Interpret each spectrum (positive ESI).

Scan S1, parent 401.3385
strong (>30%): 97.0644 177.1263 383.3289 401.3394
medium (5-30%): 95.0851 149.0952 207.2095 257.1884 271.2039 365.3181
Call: Level 3: C27H44O2 | [M+H]+ | 7-alpha-hydroxy-4-cholesten-3-one or isomer | C1C2=CC(=O)CCC2(C)C2CCC3(C)C(C(C)CCCC(C)C)CCC3C2C1O The spectrum does not separate it from 7alpha-Hydroxy-4-cholesten-3-one (CC(C)CCCC(C)C1CCC2C3C(O)C=C4CC(=O)CCC4(C)C3CCC12C). Retention time: 29.8 min.
Peaks: 95.0851 C7H11+ | 97.0644 C6H9O+ | 149.0952 C10H13O+ | 177.1263 C12H17O+ | 207.2095 C15H27+ (C12H18O2 lost) | 257.1884 C18H25O+ (C9H20O lost) | 271.2039 C19H27O+ (C8H18O lost) | 365.3181 C27H41+ (2 H2O lost) | 383.3289 C27H43O+ (H2O lost) | 401.3394 C27H45O2+ precursor

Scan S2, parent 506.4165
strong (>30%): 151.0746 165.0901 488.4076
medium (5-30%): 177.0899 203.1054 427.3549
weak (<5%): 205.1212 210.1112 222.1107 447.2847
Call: Tentative composition C31H56NO4+. (p = 0.59). Retention time: 31.8 min.
Peaks: 151.0746 C9H11O2+ | 165.0901 C10H13O2+ | 177.0899 C11H13O2+ | 203.1054 C13H15O2+ | 427.3549 C29H47O2+ (C2H9NO2 lost) | 488.4076 C31H54NO3+ (H2O lost)

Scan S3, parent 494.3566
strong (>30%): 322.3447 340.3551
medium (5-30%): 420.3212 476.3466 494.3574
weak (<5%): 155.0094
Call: Lipid LPE O-20:1 (C25H52NO6P, [M+H]+); chains and positions are not fixed. (p = 0.91). Retention time: 32.2 min.
Peaks: 322.3447 C22H44N+ (C3H9O6P lost) | 340.3551 C22H46NO+ (C3H7O5P lost) | 420.3212 C22H47NO4P+ (C3H6O2 lost) | 476.3466 C25H51NO5P+ (H2O lost) | 494.3574 C25H53NO6P+ precursor

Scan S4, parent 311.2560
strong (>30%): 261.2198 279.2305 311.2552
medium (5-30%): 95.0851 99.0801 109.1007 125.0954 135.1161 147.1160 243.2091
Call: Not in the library, but it fragments like FA 18:2;O offset by +14.0157 = +CH2. Ion C19H35O3+, neutral C19H34O3. Reads as one more CH2 (methylated form or homolog). The scaffold is a hypothesis. Retention time: 32.6 min.
Peaks: 95.0851 C7H11+ | 99.0801 C6H11O+ | 109.1007 C8H13+ | 125.0954 C8H13O+ (C11H22O2 lost) | 135.1161 C10H15+ (C9H20O3 lost) | 147.1160 C11H15+ (C8H20O3 lost) | 243.2091 C18H27+ (CH8O3 lost) | 261.2198 C18H29O+ (CH6O2 lost) | 279.2305 C18H31O2+ (CH4O lost) | 311.2552 C19H35O3+ precursor

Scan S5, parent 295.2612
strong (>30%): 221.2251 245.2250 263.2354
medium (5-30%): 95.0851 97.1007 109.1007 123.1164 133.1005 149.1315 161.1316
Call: Ion formula C19H35O2+; adduct and structure open. Likely class: Fatty Acyls. (p = 1.00). Retention time: 32.6 min.
Peaks: 95.0851 C7H11+ | 97.1007 C7H13+ (C12H22O2 lost) | 109.1007 C8H13+ (C11H22O2 lost) | 123.1164 C9H15+ (C10H20O2 lost) | 133.1005 C10H13+ (C9H22O2 lost) | 149.1315 C11H17+ (C8H18O2 lost) | 161.1316 C12H17+ (C7H18O2 lost) | 221.2251 C16H29+ (C3H6O2 lost) | 245.2250 C18H29+ (CH6O2 lost) | 263.2354 C18H31O+ (CH4O lost)

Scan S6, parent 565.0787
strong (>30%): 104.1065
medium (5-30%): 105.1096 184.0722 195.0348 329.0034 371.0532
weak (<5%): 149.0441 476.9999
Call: No confident match or formula. Retention time: 33.7 min.

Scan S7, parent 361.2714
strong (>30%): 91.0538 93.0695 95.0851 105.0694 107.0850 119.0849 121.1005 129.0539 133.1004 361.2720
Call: Ion formula C23H37O3+; adduct and structure open. (p = 1.00). Retention time: 34.4 min.
Peaks: 91.0538 C7H7+ | 93.0695 C7H9+ | 95.0851 C7H11+ | 105.0694 C8H9+ | 107.0850 C8H11+ | 119.0849 C9H11+ | 121.1005 C9H13+ | 129.0539 C6H9O3+ | 133.1004 C10H13+ | 361.2720 C23H37O3+ precursor

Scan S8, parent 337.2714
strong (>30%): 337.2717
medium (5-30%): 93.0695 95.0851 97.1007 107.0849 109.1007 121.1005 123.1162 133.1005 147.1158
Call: Ion formula C21H37O3+; adduct and structure open. (p = 1.00). Retention time: 34.7 min.
Peaks: 93.0695 C7H9+ | 95.0851 C7H11+ | 97.1007 C7H13+ | 107.0849 C8H11+ | 109.1007 C8H13+ | 121.1005 C9H13+ | 123.1162 C9H15+ | 133.1005 C10H13+ | 147.1158 C11H15+ (C10H22O3 lost) | 337.2717 C21H37O3+ precursor

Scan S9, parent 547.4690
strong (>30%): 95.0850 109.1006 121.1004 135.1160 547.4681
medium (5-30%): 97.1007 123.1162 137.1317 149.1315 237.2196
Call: C35H63O4+; most likely C35H64O5 as [M+H-H2O]+. No structure assigned. Likely class: Glycerolipids. (p = 0.92). Retention time: 35.2 min.
Peaks: 95.0850 C7H11+ | 97.1007 C7H13+ | 109.1006 C8H13+ | 121.1004 C9H13+ | 123.1162 C9H15+ | 135.1160 C10H15+ | 137.1317 C10H17+ | 149.1315 C11H17+ | 237.2196 C16H29O+ | 547.4681 C35H63O4+ precursor

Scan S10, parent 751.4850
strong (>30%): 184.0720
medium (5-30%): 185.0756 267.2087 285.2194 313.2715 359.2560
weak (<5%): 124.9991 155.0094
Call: Unknown. Retention time: 36.5 min.

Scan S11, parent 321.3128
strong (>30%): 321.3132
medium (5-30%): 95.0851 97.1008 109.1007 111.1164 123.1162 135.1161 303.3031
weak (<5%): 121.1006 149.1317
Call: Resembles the [M+H-H2O]+ spectrum of Lactobacillic acid (CCCCCCC1CC1CCCCCCCCCC(=O)O, m/z 279.2682); the precursor differs by +C3H6. Ion formula C22H41O+. Retention time: 36.6 min.
Peaks: 95.0851 C7H11+ | 97.1008 C7H13+ | 109.1007 C8H13+ | 111.1164 C8H15+ | 121.1006 C9H13+ | 123.1162 C9H15+ (C13H26O lost) | 135.1161 C10H15+ (C12H26O lost) | 149.1317 C11H17+ (C11H24O lost) | 303.3031 C22H39+ (H2O lost) | 321.3132 C22H41O+ precursor

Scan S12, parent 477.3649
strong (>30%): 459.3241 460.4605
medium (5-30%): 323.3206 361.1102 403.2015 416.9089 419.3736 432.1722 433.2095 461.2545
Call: Unassigned. Retention time: 36.6 min.

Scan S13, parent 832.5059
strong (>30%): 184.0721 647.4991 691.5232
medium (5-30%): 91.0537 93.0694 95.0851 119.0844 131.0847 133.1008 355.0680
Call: Level 3: PS 40:8 | C46H74NO10P | [M+H]+. Retention time: 36.7 min.
Peaks: 91.0537 C7H7+ | 93.0694 C7H9+ | 95.0851 C7H11+ | 119.0844 C9H11+ | 131.0847 C10H11+ | 133.1008 C10H13+ | 355.0680 C18H13NO7+• | 691.5232 C45H71O5+ (CH4NO5P lost)

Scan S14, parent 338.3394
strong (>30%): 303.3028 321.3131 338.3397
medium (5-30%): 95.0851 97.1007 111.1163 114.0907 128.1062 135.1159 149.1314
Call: C22H44NO+; most likely C22H43NO as [M+H]+. No structure assigned. (p = 0.97). Retention time: 36.8 min.
Peaks: 95.0851 C7H11+ | 97.1007 C7H13+ | 111.1163 C8H15+ | 114.0907 C6H12NO+ | 128.1062 C7H14NO+ | 135.1159 C10H15+ | 149.1314 C11H17+ (C11H27NO lost) | 303.3028 C22H39+ (H2O + NH3 lost) | 321.3131 C22H41O+ (NH3 lost) | 338.3397 C22H44NO+ precursor

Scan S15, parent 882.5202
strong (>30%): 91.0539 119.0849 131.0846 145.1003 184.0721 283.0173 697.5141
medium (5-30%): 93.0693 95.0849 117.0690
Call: Fragments are those of a phosphatidylserine. Mass fits PS 44:11, C50H76NO10P, as [M+H]+. Retention time: 36.9 min.
Peaks: 91.0539 C7H7+ | 93.0693 C7H9+ | 95.0849 C7H11+ | 117.0690 C9H9+ | 119.0849 C9H11+ | 131.0846 C10H11+ | 145.1003 C11H13+

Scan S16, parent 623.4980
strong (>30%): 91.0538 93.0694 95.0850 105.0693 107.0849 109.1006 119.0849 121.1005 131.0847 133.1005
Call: C41H67O4+; most likely C41H68O5 as [M+H-H2O]+. No structure assigned. Likely class: Glycerolipids. (p = 0.92). Retention time: 37.0 min.
Peaks: 91.0538 C7H7+ | 93.0694 C7H9+ | 95.0850 C7H11+ | 105.0693 C8H9+ | 107.0849 C8H11+ | 109.1006 C8H13+ | 119.0849 C9H11+ | 121.1005 C9H13+ | 131.0847 C10H11+ | 133.1005 C10H13+

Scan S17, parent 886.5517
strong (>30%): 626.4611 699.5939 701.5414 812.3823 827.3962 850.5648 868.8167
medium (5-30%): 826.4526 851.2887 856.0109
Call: [M+H]+ of PS 44:9, C50H80NO10P (rule-based lipid annotation). Only the total of carbons and double bonds is known. Retention time: 37.2 min.

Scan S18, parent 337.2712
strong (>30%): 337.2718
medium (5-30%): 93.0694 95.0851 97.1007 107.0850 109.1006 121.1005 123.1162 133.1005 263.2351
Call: Ion formula C21H37O3+; adduct and structure open. (p = 1.00). Retention time: 37.4 min.
Peaks: 93.0694 C7H9+ | 95.0851 C7H11+ | 97.1007 C7H13+ | 107.0850 C8H11+ | 109.1006 C8H13+ | 121.1005 C9H13+ | 123.1162 C9H15+ | 133.1005 C10H13+ | 263.2351 C18H31O+ (C3H6O2 lost) | 337.2718 C21H37O3+ precursor

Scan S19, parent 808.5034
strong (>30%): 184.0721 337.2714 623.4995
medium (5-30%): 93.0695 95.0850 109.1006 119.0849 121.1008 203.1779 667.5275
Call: PS 38:6, C44H74NO10P, [M+H]+; phosphatidylserine by its class-specific fragments. Retention time: 37.9 min.
Peaks: 93.0695 C7H9+ | 95.0850 C7H11+ | 109.1006 C8H13+ | 119.0849 C9H11+ | 121.1008 C9H13+ | 203.1779 C15H23+ | 337.2714 C21H37O3+ | 667.5275 C43H71O5+ (CH4NO5P lost)

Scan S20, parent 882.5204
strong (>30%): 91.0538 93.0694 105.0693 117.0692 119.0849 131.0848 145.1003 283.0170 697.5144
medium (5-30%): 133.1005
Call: Lipid: PS 44:11 (C50H76NO10P, [M+H]+). Retention time: 37.9 min.
Peaks: 91.0538 C7H7+ | 93.0694 C7H9+ | 105.0693 C8H9+ | 117.0692 C9H9+ | 119.0849 C9H11+ | 131.0848 C10H11+ | 133.1005 C10H13+ | 145.1003 C11H13+

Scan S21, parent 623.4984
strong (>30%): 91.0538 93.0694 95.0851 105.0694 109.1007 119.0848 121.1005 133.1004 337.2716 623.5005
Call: C41H67O4+; most likely C41H68O5 as [M+H-H2O]+. No structure assigned. Likely class: Glycerolipids. (p = 0.93). Retention time: 38.0 min.
Peaks: 91.0538 C7H7+ | 93.0694 C7H9+ | 95.0851 C7H11+ | 105.0694 C8H9+ | 109.1007 C8H13+ | 119.0848 C9H11+ | 121.1005 C9H13+ | 133.1004 C10H13+ | 337.2716 C21H37O3+ | 623.5005 C41H67O4+ precursor

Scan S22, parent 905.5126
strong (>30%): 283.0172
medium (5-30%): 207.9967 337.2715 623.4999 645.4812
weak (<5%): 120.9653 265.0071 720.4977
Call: C47H79NaO13P+; most likely C47H79O13P as [M+Na]+. No structure assigned. Likely class: Glycerophospholipids. (p = 0.98). Retention time: 38.1 min.
Peaks: 265.0071 C6H11NaO8P+ | 283.0172 C6H13NaO9P+ | 337.2715 C21H37O3+

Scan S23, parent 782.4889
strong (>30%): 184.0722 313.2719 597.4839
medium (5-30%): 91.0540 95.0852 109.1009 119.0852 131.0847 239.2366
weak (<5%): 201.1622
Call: PS 36:5, C42H72NO10P, [M+H]+; phosphatidylserine by its class-specific fragments. Sum composition; the individual chains are not resolved. Retention time: 38.4 min.
Peaks: 91.0540 C7H7+ | 95.0852 C7H11+ | 109.1009 C8H13+ | 119.0852 C9H11+ | 131.0847 C10H11+ | 201.1622 C15H21+ | 239.2366 C16H31O+ | 313.2719 C19H37O3+

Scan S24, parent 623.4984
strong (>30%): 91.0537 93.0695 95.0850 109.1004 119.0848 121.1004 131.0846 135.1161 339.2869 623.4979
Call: C41H67O4+; most likely C41H68O5 as [M+H-H2O]+. No structure assigned. (p = 0.94). Retention time: 39.0 min.
Peaks: 91.0537 C7H7+ | 93.0695 C7H9+ | 95.0850 C7H11+ | 109.1004 C8H13+ | 119.0848 C9H11+ | 121.1004 C9H13+ | 131.0846 C10H11+ | 135.1161 C10H15+ | 339.2869 C21H39O3+ | 623.4979 C41H67O4+ precursor

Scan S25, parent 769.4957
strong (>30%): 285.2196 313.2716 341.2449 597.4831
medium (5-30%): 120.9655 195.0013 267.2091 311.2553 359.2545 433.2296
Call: C42H74O10P+; most likely C42H73O10P as [M+H]+. No structure assigned. Likely class: Glycerophospholipids. (p = 0.90). Retention time: 39.3 min.
Peaks: 267.2091 C20H27+ | 285.2196 C20H29O+ | 311.2553 C19H35O3+ | 313.2716 C19H37O3+ | 359.2545 C23H35O3+

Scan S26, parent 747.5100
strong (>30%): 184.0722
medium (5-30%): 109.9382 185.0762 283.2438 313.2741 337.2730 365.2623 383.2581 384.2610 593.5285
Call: Not annotated. Retention time: 39.8 min.

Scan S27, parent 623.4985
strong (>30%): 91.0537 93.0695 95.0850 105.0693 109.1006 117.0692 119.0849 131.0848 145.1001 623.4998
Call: Ion formula C41H67O4+; adduct and structure open. Likely class: Glycerolipids. (p = 0.98). Retention time: 40.1 min.
Peaks: 91.0537 C7H7+ | 93.0695 C7H9+ | 95.0850 C7H11+ | 105.0693 C8H9+ | 109.1006 C8H13+ | 117.0692 C9H9+ | 119.0849 C9H11+ | 131.0848 C10H11+ | 145.1001 C11H13+ | 623.4998 C41H67O4+ precursor

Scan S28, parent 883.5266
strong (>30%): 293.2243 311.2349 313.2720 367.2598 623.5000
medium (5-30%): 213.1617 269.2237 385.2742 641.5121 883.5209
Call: Lipid PI 38:6 (C47H79O13P, [M+H]+); chains and positions are not fixed. (p = 0.94). Retention time: 40.1 min.
Peaks: 213.1617 C16H21+ | 269.2237 C20H29+ | 293.2243 C22H29+ | 311.2349 C22H31O+ | 313.2720 C19H37O3+ | 641.5121 C41H69O5+ | 883.5209 C47H80O13P+ precursor

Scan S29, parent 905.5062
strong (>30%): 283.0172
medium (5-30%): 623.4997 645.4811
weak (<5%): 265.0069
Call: Lipid PI 38:6 (C47H79O13P, [M+Na]+); chains and positions are not fixed. (p = 0.98). Retention time: 40.9 min.
Peaks: 265.0069 C6H11NaO8P+ | 283.0172 C6H13NaO9P+

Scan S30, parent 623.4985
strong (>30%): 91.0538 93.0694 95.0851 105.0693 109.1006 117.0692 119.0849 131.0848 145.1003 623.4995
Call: Ion formula C41H67O4+; adduct and structure open. Likely class: Glycerolipids. (p = 0.98). Retention time: 41.1 min.
Peaks: 91.0538 C7H7+ | 93.0694 C7H9+ | 95.0851 C7H11+ | 105.0693 C8H9+ | 109.1006 C8H13+ | 117.0692 C9H9+ | 119.0849 C9H11+ | 131.0848 C10H11+ | 145.1003 C11H13+ | 623.4995 C41H67O4+ precursor

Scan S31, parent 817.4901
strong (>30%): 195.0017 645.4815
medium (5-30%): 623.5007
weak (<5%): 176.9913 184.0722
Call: Tentative composition C44H75NaO10P+. Retention time: 41.7 min.
Peaks: 176.9913 C3H7NaO5P+ | 195.0017 C3H9NaO6P+

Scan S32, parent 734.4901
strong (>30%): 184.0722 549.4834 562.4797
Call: Level 3: PS 32:1 | C38H72NO10P | [M+H]+. Retention time: 41.9 min.
Peaks: 549.4834 C35H65O4+ (C3H8NO6P lost) | 562.4797 C35H64NO4+ (C3H9O6P lost)

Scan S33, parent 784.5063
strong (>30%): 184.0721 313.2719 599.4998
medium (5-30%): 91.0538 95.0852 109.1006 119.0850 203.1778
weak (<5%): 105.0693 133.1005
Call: Level 3: PS 36:4 | C42H74NO10P | [M+H]+. Retention time: 42.3 min.
Peaks: 91.0538 C7H7+ | 95.0852 C7H11+ | 109.1006 C8H13+ | 119.0850 C9H11+ | 133.1005 C10H13+ | 203.1778 C15H23+ | 313.2719 C19H37O3+ | 599.4998 C39H67O4+ (C3H8NO6P lost)

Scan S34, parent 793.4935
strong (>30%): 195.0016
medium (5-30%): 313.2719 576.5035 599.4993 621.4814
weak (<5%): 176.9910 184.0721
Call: C42H75NaO10P+; most likely C42H75O10P as [M+Na]+. No structure assigned. (p = 0.96). Retention time: 43.0 min.
Peaks: 195.0016 C3H9NaO6P+ | 313.2719 C19H37O3+

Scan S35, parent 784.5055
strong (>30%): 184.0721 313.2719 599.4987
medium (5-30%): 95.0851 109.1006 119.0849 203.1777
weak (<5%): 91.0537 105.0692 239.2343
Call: [M+H]+ of PS 36:4, C42H74NO10P (rule-based lipid annotation). Only the total of carbons and double bonds is known. Retention time: 43.3 min.
Peaks: 91.0537 C7H7+ | 95.0851 C7H11+ | 109.1006 C8H13+ | 119.0849 C9H11+ | 203.1777 C15H23+ | 313.2719 C19H37O3+ | 599.4987 C39H67O4+ (C3H8NO6P lost)

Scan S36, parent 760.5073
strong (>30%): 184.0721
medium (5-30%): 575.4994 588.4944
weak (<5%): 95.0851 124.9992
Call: C40H75NO10P+; most likely C40H74NO10P as [M+H]+. No structure assigned. Likely class: Glycerophospholipids. (p = 0.95). Retention time: 44.1 min.
Peaks: 184.0721 C5H15NO4P+ | 575.4994 C37H67O4+ (C3H8NO6P lost) | 588.4944 C37H66NO4+ (C3H9O6P lost)

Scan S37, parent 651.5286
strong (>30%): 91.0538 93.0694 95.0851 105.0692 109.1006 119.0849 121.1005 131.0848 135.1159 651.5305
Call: C43H71O4+; most likely C43H72O5 as [M+H-H2O]+. No structure assigned. Likely class: Glycerolipids. (p = 0.92). Retention time: 44.1 min.
Peaks: 91.0538 C7H7+ | 93.0694 C7H9+ | 95.0851 C7H11+ | 105.0692 C8H9+ | 109.1006 C8H13+ | 119.0849 C9H11+ | 121.1005 C9H13+ | 131.0848 C10H11+ | 135.1159 C10H15+ | 651.5305 C43H71O4+ precursor

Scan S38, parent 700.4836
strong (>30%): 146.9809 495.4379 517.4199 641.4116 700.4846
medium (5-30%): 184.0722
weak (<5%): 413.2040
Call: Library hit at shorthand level: PC 28:0 | C36H72NO8P | [M+Na]+. Only the total of carbons and double bonds is known. Retention time: 45.2 min.
Peaks: 146.9809 C2H5NaO4P+ | 413.2040 C19H35NaO6P+ | 641.4116 C33H63NaO8P+ (C3H9N lost) | 700.4846 C36H72NNaO8P+ precursor

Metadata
Source: Mus musculus
Sample: strain: C57BL/6J; material: lung; method: LC-MS/MS lipidomics, HSS T3 column, Velos Orbitrap, positive mode
Dataset: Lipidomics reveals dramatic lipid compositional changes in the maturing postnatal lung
Keywords: lipidomics, metabolomics, lung, development, proteomics
Accession: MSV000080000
